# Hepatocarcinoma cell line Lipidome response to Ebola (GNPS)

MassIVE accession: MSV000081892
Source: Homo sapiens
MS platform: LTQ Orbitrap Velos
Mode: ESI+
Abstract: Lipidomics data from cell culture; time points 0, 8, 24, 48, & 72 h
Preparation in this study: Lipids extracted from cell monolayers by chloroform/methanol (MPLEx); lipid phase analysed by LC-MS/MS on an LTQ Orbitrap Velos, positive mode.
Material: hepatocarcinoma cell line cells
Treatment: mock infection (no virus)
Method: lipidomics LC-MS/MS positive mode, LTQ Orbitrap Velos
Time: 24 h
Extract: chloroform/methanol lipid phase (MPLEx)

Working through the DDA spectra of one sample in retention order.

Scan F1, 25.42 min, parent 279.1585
94.9228; 3
108.9352; 3
115.9005; 2
149.0234; 100 "C8H5O3+"
195.1017; 3
274.7935; 2
279.1556; 13
Annotation: Likely formula C16H22O4 ([M+H]+, ion C16H23O4+). Class: Benzene and substituted derivatives.
Structure candidates for C16H22O4 [M+H]+, most likely first: 0.29 Diisobutyl phthalate, CC(C)COC(=O)c1ccccc1C(=O)OCC(C)C; 0.07 Dibutyl phthalate, CCCCOC(=O)c1ccccc1C(=O)OCCCC; 0.06 Octyl hydrogen phthalate, CCCCCCCCOC(=O)c1ccccc1C(=O)O; 0.58 something else

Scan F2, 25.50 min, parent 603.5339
95.0853; 84 "C7H11+"
97.1010; 44 "C7H13+"
109.1012; 57 "C8H13+"
121.1012; 57 "C9H13+"
123.1169; 23 "C9H15+"
135.1170; 57 "C10H15+"
149.1326; 31 "C11H17+"
247.2423; 25 "C18H31+"
265.2526; 52 "C18H33O+"
603.5344; 100 "precursor"
Annotation: Likely formula C39H72O5 ([M+H-H2O]+, ion C39H71O4+). Class: Glycerolipids.

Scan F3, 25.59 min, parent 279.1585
105.9078; 2
123.0894; 3
130.1416; 2
146.0649; 2
149.0234; 100 "C8H5O3+"
149.1935; 3
152.9838; 3
207.0940; 3
263.2173; 3
279.1561; 14 "precursor"
Annotation: Likely formula C16H22O4 ([M+H]+, ion C16H23O4+). Class: Benzene and substituted derivatives.
Structure candidates for C16H22O4 [M+H]+, most likely first: 0.29 Diisobutyl phthalate, CC(C)COC(=O)c1ccccc1C(=O)OCC(C)C; 0.08 Dibutyl phthalate, CCCCOC(=O)c1ccccc1C(=O)OCCCC; 0.07 Octyl hydrogen phthalate, CCCCCCCCOC(=O)c1ccccc1C(=O)O; 0.56 something else

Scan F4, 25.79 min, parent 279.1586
101.9692; 3
145.1663; 3
149.0235; 100 "C8H5O3+"
169.0369; 3
229.9286; 3
245.8824; 3
279.1566; 10 "precursor"
Annotation: Likely formula C16H22O4 ([M+H]+, ion C16H23O4+). Class: Benzene and substituted derivatives.
Structure candidates for C16H22O4 [M+H]+, most likely first: 0.29 Diisobutyl phthalate, CC(C)COC(=O)c1ccccc1C(=O)OCC(C)C; 0.07 Dibutyl phthalate, CCCCOC(=O)c1ccccc1C(=O)OCCCC; 0.06 Octyl hydrogen phthalate, CCCCCCCCOC(=O)c1ccccc1C(=O)O; 0.58 something else

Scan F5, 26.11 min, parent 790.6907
95.0853; 13 "C7H11+"
109.1012; 12 "C8H13+"
121.1012; 18 "C9H13+"
135.1170; 17 "C10H15+"
209.1902; 13 "C14H25O+"
237.2217; 20 "C16H29O+"
519.4412; 100 "C33H59O4+"
520.4439; 18
547.4724; 64 "C35H63O4+"
548.4753; 12
Annotation: Level 3: TG 46:3 | C49H88O6 | [M+NH4]+. Sum composition; the individual chains are not resolved.

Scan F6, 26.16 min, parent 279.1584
122.8471; 3
149.0234; 100 "C8H5O3+"
167.0720; 2
171.0879; 2
176.0051; 2
195.9849; 3
259.1384; 3
279.1559; 11 "precursor"
Annotation: Likely formula C16H22O4 ([M+H]+, ion C16H23O4+). Class: Benzene and substituted derivatives.
Structure candidates for C16H22O4 [M+H]+, most likely first: 0.29 Dibutyl phthalate, CCCCOC(=O)c1ccccc1C(=O)OCCCC; 0.08 Diisobutyl phthalate, CC(C)COC(=O)c1ccccc1C(=O)OCC(C)C; 0.07 Octyl hydrogen phthalate, CCCCCCCCOC(=O)c1ccccc1C(=O)O; 0.56 something else

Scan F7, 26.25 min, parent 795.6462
493.4255; 4 "C31H57O4+"
515.4078; 4
519.4409; 14 "C33H59O4+"
541.4227; 16 "C33H58NaO4+"
542.4258; 2
545.4562; 3 "C35H61O4+"
547.4723; 8 "C35H63O4+"
567.4385; 3 "C35H60NaO4+"
569.4544; 9
795.6479; 100 "precursor"
Annotation: Likely formula C49H88O6 ([M+Na]+, ion C49H88NaO6+). Class: Glycerolipids.

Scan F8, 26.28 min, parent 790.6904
95.0853; 18 "C7H11+"
121.1012; 21 "C9H13+"
135.1170; 19 "C10H15+"
237.2216; 17 "C16H29O+"
311.2584; 19 "C19H35O3+"
493.4255; 25 "C31H57O4+"
519.4412; 100 "C33H59O4+"
521.4571; 22 "C33H61O4+"
545.4566; 17 "C35H61O4+"
547.4723; 56 "C35H63O4+"
Annotation: [M+NH4]+ of TG 46:3, C49H88O6 (rule-based lipid annotation). Only the total of carbons and double bonds is known.

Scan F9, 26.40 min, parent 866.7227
91.0540; 11 "C7H7+"
95.0853; 24 "C7H11+"
109.1011; 19 "C8H13+"
121.1012; 20 "C9H13+"
131.0856; 13 "C10H11+"
135.1170; 17 "C10H15+"
237.2216; 11 "C16H29O+"
521.4568; 100 "C33H61O4+"
595.4725; 23 "C39H63O4+"
621.4879; 19 "C41H65O4+"
Annotation: [M+NH4]+ of TG 52:7, C55H92O6 (rule-based lipid annotation).

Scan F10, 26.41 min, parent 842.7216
95.0853; 45 "C7H11+"
121.1012; 43 "C9H13+"
135.1170; 37 "C10H15+"
311.2585; 31 "C19H35O3+"
519.4413; 31 "C33H59O4+"
545.4568; 100 "C35H61O4+"
547.4727; 38 "C35H63O4+"
571.4729; 80 "C37H63O4+"
573.4879; 52 "C37H65O4+"
599.5039; 47 "C39H67O4+"
Annotation: Level 3: TG 50:5 | C53H92O6 | [M+NH4]+.

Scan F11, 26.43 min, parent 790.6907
95.0853; 28 "C7H11+"
121.1012; 26 "C9H13+"
135.1170; 24 "C10H15+"
237.2216; 23 "C16H29O+"
311.2584; 22 "C19H35O3+"
493.4257; 22 "C31H57O4+"
519.4410; 100 "C33H59O4+"
521.4568; 99 "C33H61O4+"
545.4568; 42 "C35H61O4+"
547.4723; 63 "C35H63O4+"
Annotation: [M+NH4]+ of TG 46:3, C49H88O6 (rule-based lipid annotation).

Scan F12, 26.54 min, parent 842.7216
95.0854; 47 "C7H11+"
121.1012; 61 "C9H13+"
135.1170; 48 "C10H15+"
237.2216; 34 "C16H29O+"
311.2584; 68 "C19H35O3+"
519.4411; 48 "C33H59O4+"
545.4567; 39 "C35H61O4+"
547.4724; 100 "C35H63O4+"
571.4728; 75 "C37H63O4+"
573.4880; 41 "C37H65O4+"
Annotation: triacylglycerol; TG 50:5; C53H92O6; [M+NH4]+. Sum composition; the individual chains are not resolved.

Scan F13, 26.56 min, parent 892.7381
91.0540; 20 "C7H7+"
93.0697; 20 "C7H9+"
95.0853; 32 "C7H11+"
121.1012; 46 "C9H13+"
135.1170; 42 "C10H15+"
219.2110; 26 "C16H27+"
237.2217; 22 "C16H29O+"
311.2588; 42 "C19H35O3+"
547.4725; 100 "C35H63O4+"
621.4883; 58 "C41H65O4+"
Annotation: Level 3: TG 54:8 | C57H94O6 | [M+NH4]+.

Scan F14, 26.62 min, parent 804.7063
95.0853; 26 "C7H11+"
121.1012; 30 "C9H13+"
135.1170; 28 "C10H15+"
311.2583; 27 "C19H35O3+"
507.4409; 23 "C32H59O4+"
519.4412; 25 "C33H59O4+"
533.4562; 100 "C34H61O4+"
535.4720; 25 "C34H63O4+"
547.4722; 52 "C35H63O4+"
561.4882; 40 "C36H65O4+"
Annotation: Level 3: TG 47:3 | C50H90O6 | [M+NH4]+.

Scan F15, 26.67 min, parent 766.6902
95.0853; 19 "C7H11+"
109.1011; 16 "C8H13+"
211.2059; 15 "C14H27O+"
237.2216; 10 "C16H29O+"
467.4097; 13 "C29H55O4+"
493.4254; 44 "C31H57O4+"
495.4412; 60 "C31H59O4+"
521.4568; 100 "C33H61O4+"
523.4723; 19 "C33H63O4+"
549.4878; 32 "C35H65O4+"
Annotation: [M+NH4]+ of TG 44:1, C47H88O6 (rule-based lipid annotation).

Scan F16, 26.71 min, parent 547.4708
95.0853; 61 "C7H11+"
97.1009; 37 "C7H13+"
109.1011; 41 "C8H13+"
121.1011; 66 "C9H13+"
123.1168; 27 "C9H15+"
135.1169; 66 "C10H15+"
149.1325; 25 "C11H17+"
219.2109; 22 "C16H27+"
237.2215; 32 "C16H29O+"
547.4720; 100 "precursor"
Annotation: The ion is C35H63O4+. Class: Glycerolipids.

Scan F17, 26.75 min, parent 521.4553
95.0853; 66 "C7H11+"
97.1010; 28 "C7H13+"
109.1011; 45 "C8H13+"
111.1168; 17 "C8H15+"
121.1012; 38 "C9H13+"
123.1169; 27 "C9H15+"
135.1170; 35 "C10H15+"
211.2058; 17 "C14H27O+"
237.2216; 17 "C16H29O+"
521.4568; 100 "precursor"
Annotation: The ion is C33H61O4+. Class: Glycerolipids.

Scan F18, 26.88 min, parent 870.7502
95.0855; 26 "C7H11+"
121.1014; 29 "C9H13+"
135.1164; 19 "C10H15+"
199.9828; 12
296.2867; 11
480.3165; 11
547.4609; 15 "C34H61NO4+•"
571.4747; 17
573.4872; 100 "C37H65O4+"
599.5051; 52 "C39H67O4+"
Annotation: triacylglycerol; TG 52:5; C55H96O6; [M+NH4]+.

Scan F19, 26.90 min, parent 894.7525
95.0853; 43 "C7H11+"
109.1012; 25 "C8H13+"
121.1012; 38 "C9H13+"
131.0857; 19 "C10H11+"
135.1170; 29 "C10H15+"
237.2218; 23 "C16H29O+"
311.2588; 28 "C19H35O3+"
547.4724; 39 "C35H63O4+"
549.4879; 100 "C35H65O4+"
623.5040; 39 "C41H67O4+"
Annotation: Lipid: TG 54:7 (C57H96O6, [M+NH4]+).

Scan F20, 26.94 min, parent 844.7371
95.0853; 25 "C7H11+"
109.1011; 16 "C8H13+"
121.1011; 26 "C9H13+"
135.1170; 22 "C10H15+"
237.2216; 20 "C16H29O+"
311.2582; 27 "C19H35O3+"
545.4565; 17 "C35H61O4+"
547.4720; 74 "C35H63O4+"
573.4876; 100 "C37H65O4+"
575.5035; 17 "C37H67O4+"
Annotation: triacylglycerol; TG 50:4; C53H94O6; [M+NH4]+.

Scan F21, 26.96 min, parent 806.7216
95.0854; 18 "C7H11+"
135.1171; 14 "C10H15+"
237.2217; 16 "C16H29O+"
507.4414; 23 "C32H59O4+"
521.4573; 38 "C33H61O4+"
533.4570; 16 "C34H61O4+"
535.4725; 100 "C34H63O4+"
547.4727; 36 "C35H63O4+"
561.4888; 29 "C36H65O4+"
563.5043; 16 "C36H67O4+"
Annotation: Lipid: TG 47:2 (C50H92O6, [M+NH4]+). Only the total of carbons and double bonds is known.

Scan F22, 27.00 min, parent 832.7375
95.0853; 16 "C7H11+"
121.1011; 17 "C9H13+"
135.1169; 18 "C10H15+"
237.2215; 17 "C16H29O+"
533.4562; 30 "C34H61O4+"
535.4720; 15 "C34H63O4+"
547.4720; 54 "C35H63O4+"
561.4880; 100 "C36H65O4+"
575.5033; 17 "C37H67O4+"
589.5196; 14 "C38H69O4+"
Annotation: [M+NH4]+ of TG 49:3, C52H94O6 (rule-based lipid annotation). Only the total of carbons and double bonds is known.

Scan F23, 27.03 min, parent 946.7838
311.2609; 6
599.6249; 15
601.5775; 100 "C37H77O5+"
623.5889; 9
625.6096; 14
647.5834; 13 "C41H77NO4+•"
649.5961; 17
675.6447; 8 "C48H83O+"
911.8732; 5
929.8730; 52
Annotation: Likely formula C61H100O6 ([M+NH4]+, ion C61H104NO6+). Class: Glycerolipids.

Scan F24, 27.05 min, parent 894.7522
95.0853; 10 "C7H11+"
109.1012; 8 "C8H13+"
121.1012; 12 "C9H13+"
135.1170; 11 "C10H15+"
219.2111; 9 "C16H27+"
237.2215; 9 "C16H29O+"
313.2742; 21 "C19H37O3+"
549.4879; 100 "C35H65O4+"
621.4885; 28 "C41H65O4+"
623.5045; 41 "C41H67O4+"
Annotation: Level 3: TG 54:7 | C57H96O6 | [M+NH4]+. Only the total of carbons and double bonds is known.

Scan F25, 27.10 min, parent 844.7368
95.0853; 56 "C7H11+"
121.1012; 58 "C9H13+"
135.1170; 46 "C10H15+"
311.2585; 52 "C19H35O3+"
521.4571; 96 "C33H61O4+"
545.4570; 43 "C35H61O4+"
547.4729; 44 "C35H63O4+"
549.4880; 100 "C35H65O4+"
573.4880; 89 "C37H65O4+"
575.5037; 90 "C37H67O4+"
Annotation: Level 3: TG 50:4 | C53H94O6 | [M+NH4]+. Sum composition; the individual chains are not resolved.

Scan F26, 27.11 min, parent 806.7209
95.0853; 19 "C7H11+"
121.1011; 19 "C9H13+"
135.1169; 19 "C10H15+"
521.4568; 29 "C33H61O4+"
533.4562; 26 "C34H61O4+"
535.4719; 100 "C34H63O4+"
547.4720; 26 "C35H63O4+"
549.4874; 32 "C35H65O4+"
561.4880; 27 "C36H65O4+"
563.5035; 14 "C36H67O4+"
Annotation: Lipid: TG 47:2 (C50H92O6, [M+NH4]+).

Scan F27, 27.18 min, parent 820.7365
95.0852; 18 "C7H11+"
97.1006; 9 "C7H13+"
109.1011; 12 "C8H13+"
123.1170; 10 "C9H15+"
135.1165; 10 "C10H15+"
237.2212; 16 "C16H29O+"
521.4565; 67 "C33H61O4+"
547.4709; 38 "C35H63O4+"
549.4875; 100 "C35H65O4+"
575.5038; 40 "C37H67O4+"
Annotation: Level 3: TG 48:2 | C51H94O6 | [M+NH4]+. Sum composition; the individual chains are not resolved.

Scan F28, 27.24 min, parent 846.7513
95.0853; 11 "C7H11+"
109.1012; 7 "C8H13+"
121.1012; 12 "C9H13+"
135.1168; 11 "C10H15+"
219.2110; 7 "C16H27+"
237.2216; 17 "C16H29O+"
265.2527; 11 "C18H33O+"
547.4720; 67 "C35H63O4+"
575.5037; 100 "C37H67O4+"
603.5356; 7 "C39H71O4+"
Annotation: Level 3: TG 50:3 | C53H96O6 | [M+NH4]+.

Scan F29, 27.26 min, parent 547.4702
95.0853; 11 "C7H11+"
97.1010; 7 "C7H13+"
109.1011; 8 "C8H13+"
121.1012; 13 "C9H13+"
123.1169; 6 "C9H15+"
135.1170; 12 "C10H15+"
149.1325; 6 "C11H17+"
219.2110; 8 "C16H27+"
237.2216; 16 "C16H29O+"
547.4723; 100 "precursor"
Annotation: The ion is C35H63O4+. Class: Glycerolipids.

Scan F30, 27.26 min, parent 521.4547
95.0853; 53 "C7H11+"
97.1009; 23 "C7H13+"
109.1011; 39 "C8H13+"
121.1011; 30 "C9H13+"
123.1168; 24 "C9H15+"
135.1169; 27 "C10H15+"
137.1326; 13 "C10H17+"
211.2059; 14 "C14H27O+"
237.2214; 15 "C16H29O+"
521.4568; 100 "precursor"
Annotation: The ion is C33H61O4+. Class: Glycerolipids.

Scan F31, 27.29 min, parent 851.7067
547.4730; 10 "C35H63O4+"
549.4882; 4 "C35H65O4+"
569.4553; 12
570.4586; 3
571.4706; 3
575.5042; 15 "C37H67O4+"
576.5076; 4
597.4858; 17
598.4904; 4
851.7105; 100 "precursor"
Annotation: Likely formula C53H96O6 ([M+Na]+, ion C53H96NaO6+). Class: Glycerolipids.

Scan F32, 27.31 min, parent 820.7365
95.0853; 12 "C7H11+"
109.1010; 9 "C8H13+"
121.1010; 10 "C9H13+"
135.1169; 10 "C10H15+"
237.2214; 12 "C16H29O+"
521.4565; 29 "C33H61O4+"
523.4718; 10 "C33H63O4+"
547.4721; 41 "C35H63O4+"
549.4872; 100 "C35H65O4+"
575.5034; 24 "C37H67O4+"
Annotation: Lipid: TG 48:2 (C51H94O6, [M+NH4]+). Sum composition; the individual chains are not resolved.

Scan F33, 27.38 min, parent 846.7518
95.0853; 20 "C7H11+"
109.1011; 13 "C8H13+"
121.1012; 15 "C9H13+"
135.1170; 17 "C10H15+"
237.2216; 15 "C16H29O+"
311.2583; 13 "C19H35O3+"
547.4722; 44 "C35H63O4+"
549.4877; 52 "C35H65O4+"
573.4877; 30 "C37H65O4+"
575.5037; 100 "C37H67O4+"
Annotation: Level 3: TG 50:3 | C53H96O6 | [M+NH4]+. Sum composition; the individual chains are not resolved.

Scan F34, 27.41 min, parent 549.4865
95.0853; 34 "C7H11+"
97.1010; 17 "C7H13+"
109.1011; 23 "C8H13+"
121.1012; 24 "C9H13+"
123.1169; 15 "C9H15+"
135.1169; 22 "C10H15+"
219.2109; 11 "C16H27+"
237.2216; 13 "C16H29O+"
313.2743; 12 "C19H37O3+"
549.4873; 100 "precursor"
Annotation: The ion is C35H65O4+. Class: Glycerolipids.

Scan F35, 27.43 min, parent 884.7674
95.0853; 76 "C7H11+"
109.1012; 52 "C8H13+"
121.1012; 78 "C9H13+"
135.1170; 60 "C10H15+"
311.2583; 49 "C19H35O3+"
339.2893; 53 "C21H39O3+"
561.4885; 62 "C36H65O4+"
563.5042; 91 "C36H67O4+"
575.5040; 100 "C37H67O4+"
613.5188; 52 "C40H69O4+"
Annotation: triacylglycerol; TG 53:5; C56H98O6; [M+NH4]+. Sum composition; the individual chains are not resolved.

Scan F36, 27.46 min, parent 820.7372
95.0853; 17 "C7H11+"
121.1011; 17 "C9H13+"
219.2109; 14 "C16H27+"
313.2740; 25 "C19H37O3+"
521.4571; 17 "C33H61O4+"
523.4724; 21 "C33H63O4+"
547.4725; 53 "C35H63O4+"
549.4878; 100 "C35H65O4+"
575.5037; 16 "C37H67O4+"
577.5192; 14 "C37H69O4+"
Annotation: Lipid: TG 48:2 (C51H94O6, [M+NH4]+).

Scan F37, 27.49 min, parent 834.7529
95.0853; 24 "C7H11+"
109.1011; 16 "C8H13+"
121.1011; 16 "C9H13+"
135.1169; 16 "C10H15+"
535.4719; 75 "C34H63O4+"
549.4877; 62 "C35H65O4+"
561.4881; 50 "C36H65O4+"
563.5037; 100 "C36H67O4+"
575.5034; 41 "C37H67O4+"
589.5193; 21 "C38H69O4+"
Annotation: Lipid: TG 49:2 (C52H96O6, [M+NH4]+). Only the total of carbons and double bonds is known.

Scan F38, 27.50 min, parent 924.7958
95.0853; 100 "C7H11+"
109.1011; 60 "C8H13+"
121.1012; 87 "C9H13+"
135.1170; 66 "C10H15+"
575.5035; 91 "C37H67O4+"
576.5073; 64
625.5189; 81 "C41H69O4+"
626.5234; 68
627.5344; 68 "C41H71O4+"
653.5508; 62 "C43H73O4+"
Annotation: triacylglycerol; TG 56:6; C59H102O6; [M+NH4]+. Sum composition; the individual chains are not resolved.
